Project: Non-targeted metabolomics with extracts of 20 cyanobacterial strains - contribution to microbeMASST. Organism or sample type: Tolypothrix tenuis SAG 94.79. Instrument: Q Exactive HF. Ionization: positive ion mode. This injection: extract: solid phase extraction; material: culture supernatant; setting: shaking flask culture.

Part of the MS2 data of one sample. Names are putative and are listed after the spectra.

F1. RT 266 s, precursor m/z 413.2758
50.9686: 3, 69.0703: 4 "C5H9+", 70.0657: 100 "C4H8N+", 72.0812: 5 "C4H10N+", 86.0969: 73 "C5H12N+", 116.0705: 10 "C5H10NO2+", 157.1333: 21 "C8H17N2O+", 171.1148: 3, 185.1283: 7 "C9H17N2O2+", 197.1280: 11 "C10H17N2O2+", 215.1395: 8 "C10H19N2O3+", 215.8103: 3, 224.2632: 6, 225.1228: 9, 229.1543: 66 "C11H21N2O3+", 299.9702: 3
F2. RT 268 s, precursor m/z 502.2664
70.0655: 28 "C4H8N+", 72.0816: 10 "C4H10N+", 74.0969: 29 "C4H12N+", 84.0452: 9 "C4H6NO+", 84.0813: 46 "C5H10N+", 86.0968: 24 "C5H12N+", 116.0708: 72 "C5H10NO2+", 120.0808: 66 "C8H10N+", 129.1023: 100 "C6H13N2O+", 139.0865: 7 "C7H11N2O+", 186.1283: 6 "C13H16N+", 222.1243: 34 "C11H16N3O2+", 224.2617: 9, 231.1490: 12 "C14H19N2O+", 240.1343: 35 "C11H18N3O3+", 241.1328: 8, 258.1614: 7 "C15H20N3O+", 263.1391: 21 "C14H19N2O3+", 304.1659: 11 "C16H22N3O3+", 359.2085: 13 "C19H27N4O3+", 369.1934: 32 "C20H25N4O3+", 387.2018: 40
F3. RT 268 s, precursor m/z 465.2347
70.0655: 13 "C4H8N+", 72.0815: 31 "C4H10N+", 74.0607: 6 "C3H8NO+", 86.0970: 96 "C5H12N+", 88.0395: 5 "C3H6NO2+", 120.0813: 36 "C8H10N+", 129.1022: 6 "C6H13N2O+", 136.0758: 100 "C8H10NO+", 143.1184: 10 "C7H15N2O+", 157.1326: 6, 159.0765: 11 "C6H11N2O3+", 166.0863: 43 "C9H12NO2+", 171.1119: 6, 183.1125: 15 "C9H15N2O2+", 185.9398: 5, 187.0710: 6 "C7H11N2O4+", 201.1234: 21 "C9H17N2O3+", 229.1181: 38 "C10H17N2O4+", 235.1086: 5 "C12H15N2O3+", 237.1235: 16 "C12H17N2O3+", 295.1645: 9, 364.1328: 5
F4. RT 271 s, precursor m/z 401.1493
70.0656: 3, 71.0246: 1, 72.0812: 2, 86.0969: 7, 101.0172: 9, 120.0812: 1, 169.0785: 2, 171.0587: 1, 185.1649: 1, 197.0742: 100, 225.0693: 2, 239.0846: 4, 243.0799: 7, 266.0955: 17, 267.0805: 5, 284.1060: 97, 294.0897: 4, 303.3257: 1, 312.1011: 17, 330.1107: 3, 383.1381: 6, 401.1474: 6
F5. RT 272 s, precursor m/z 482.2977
70.0657: 100 "C4H8N+", 72.0814: 8 "C4H10N+", 74.0612: 3, 84.0812: 3, 86.0968: 17 "C5H12N+", 105.9626: 3, 115.0865: 4, 116.0708: 22 "C5H10NO2+", 120.0809: 4, 129.1026: 11 "C6H13N2O+", 143.8160: 2, 157.0976: 5 "C7H13N2O2+", 183.0424: 2, 183.1492: 57 "C10H19N2O+", 211.1439: 35 "C11H19N2O2+", 229.1534: 4, 254.1497: 7 "C12H20N3O3+", 326.2068: 7
F6. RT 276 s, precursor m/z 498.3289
70.0656: 12 "C4H8N+", 72.0814: 84 "C4H10N+", 86.0968: 46 "C5H12N+", 104.0594: 3, 116.0710: 27 "C5H10NO2+", 120.0808: 3, 129.9925: 3, 136.0759: 3, 143.1179: 57 "C7H15N2O+", 171.1127: 100 "C8H15N2O2+", 171.1495: 3, 185.1281: 4, 185.1647: 16 "C10H21N2O+", 197.1658: 4, 213.1598: 3, 224.2639: 3, 225.1597: 14 "C12H21N2O2+", 229.1548: 7 "C11H21N2O3+", 270.1809: 60 "C13H24N3O3+"
F7. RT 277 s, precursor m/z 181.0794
61.0113: 11 "C2H5S+", 68.0501: 1, 79.0550: 1, 99.0268: 1, 106.0655: 2, 107.0856: 1, 120.0685: 7, 121.1013: 1, 123.0807: 1, 133.0761: 100 "C8H9N2+ loss of CH4S", 134.0839: 13 "C8H10N2+•", 135.0919: 2, 153.0483: 4 "C7H9N2S+ loss of C2H4", 163.1120: 2, 181.0793: 44 "C9H13N2S+ precursor"
F8. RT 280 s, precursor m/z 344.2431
57.0704: 5 "C4H9+", 70.0657: 13 "C4H8N+", 72.0814: 31 "C4H10N+", 74.0970: 100 "C4H12N+", 86.0969: 57 "C5H12N+", 116.0708: 5 "C5H10NO2+", 136.0763: 4 "C8H10NO+", 185.1648: 30, 303.3096: 4, 303.3415: 7
F9. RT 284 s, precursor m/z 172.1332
55.0549: 4, 57.0343: 2, 59.0498: 6 "C3H7O+", 67.0549: 69 "C5H7+", 69.0705: 3, 71.0498: 3, 73.0476: 2, 81.0704: 7 "C6H9+ loss of C3H9NO2", 83.0860: 8 "C6H11+ loss of C3H7NO2", 85.0652: 3, 89.0715: 1, 91.0549: 2, 93.0703: 3, 95.0860: 8 "C7H11+ loss of C2H7NO2", 109.1015: 100 "C8H13+ loss of CH5NO2", 111.0807: 3, 119.0858: 7 "C9H11+ loss of 2 H2O + NH3", 137.0963: 5 "C9H13O+ loss of H2O + NH3", 148.9772: 2, 154.1225: 2, 155.1067: 7 "C9H15O2+ loss of NH3", 172.1332: 2 "C9H18NO2+ precursor"
F10. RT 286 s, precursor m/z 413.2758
70.0658: 31 "C4H8N+", 72.0812: 14 "C4H10N+", 86.0970: 100 "C5H12N+", 116.0709: 31 "C5H10NO2+", 157.1336: 21 "C8H17N2O+", 185.1287: 20 "C9H17N2O2+", 221.8915: 7, 246.0566: 6
F11. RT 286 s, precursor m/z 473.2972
53.9660: 5, 67.9548: 4, 70.0658: 11 "C4H8N+", 72.0813: 39 "C4H10N+", 84.0448: 7 "C4H6NO+", 86.0969: 100 "C5H12N+", 87.0444: 9 "C4H7O2+", 89.0604: 24 "C4H9O2+", 102.0554: 10 "C4H8NO2+", 103.0393: 21 "C4H7O3+", 132.1022: 10 "C6H14NO2+", 133.0862: 7 "C6H13O3+", 185.1656: 7 "C10H21N2O+", 199.0412: 5, 201.1232: 6 "C9H17N2O3+", 215.1383: 19, 224.2566: 9, 231.1720: 10, 243.1345: 27 "C11H19N2O4+", 346.2550: 5, 434.2751: 5
F12. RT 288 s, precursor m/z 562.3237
67.0823: 2, 70.0657: 100 "C4H8N+", 72.0814: 12 "C4H10N+", 74.0969: 4, 86.0969: 5 "C5H12N+", 119.0496: 3, 120.0803: 3, 136.0758: 57 "C8H10NO+", 143.1179: 7 "C7H15N2O+", 171.1126: 9 "C8H15N2O2+", 187.1065: 2, 229.1547: 84 "C11H21N2O3+", 251.7397: 2, 261.1226: 3, 303.3457: 5, 334.1793: 3, 392.2155: 3

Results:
F1 (413.2758): Likely formula C20H36N4O5 ([M+H]+, ion C20H37N4O5+). Likely class: Polypeptides.
F2 (502.2664): Likely formula C25H35N5O6 ([M+H]+, ion C25H36N5O6+). Confidence 0.95.
Structure candidates for C25H35N5O6 [M+H]+, most likely first: NCCCCC(NC(=O)C1CCC(=O)N1)C(=O)NC(Cc1ccccc1)C(=O)N1CCCC1C(=O)O (in silico): 0.20 | other: 0.80
F3 (465.2347): Likely formula C22H32N4O7 ([M+H]+, ion C22H33N4O7+).
Structure candidates for C22H32N4O7 [M+H]+, most likely first: CC(C)CC(N)C(=O)NC(CC(=O)O)C(=O)NC(C)C(=O)NC(Cc1ccccc1)C(=O)O (in silico): 0.15 | other: 0.85
F4 (401.1493): No annotation.
F5 (482.2977): Likely formula C23H39N5O6 ([M+H]+, ion C23H40N5O6+). Likely class: Polypeptides. Confidence 0.96.
F6 (498.3289): Ion formula C24H44N5O6+; adduct and structure open. Confidence 1.00.
F7 (181.0794): Ion formula C9H13N2S+; adduct and structure open. Confidence 0.96.
F8 (344.2431): Ion formula C18H34NO5+; adduct and structure open. Confidence 0.94.
F9 (172.1332): Ion formula C9H18NO2+; adduct and structure open.
F10 (413.2758): Likely formula C20H36N4O5 ([M+H]+, ion C20H37N4O5+). Likely class: Polypeptides.
F11 (473.2972): Likely formula C22H40N4O7 ([M+H]+, ion C22H41N4O7+).
F12 (562.3237): Ion formula C28H44N5O7+; adduct and structure open. Likely class: Polypeptides. Confidence 0.99.
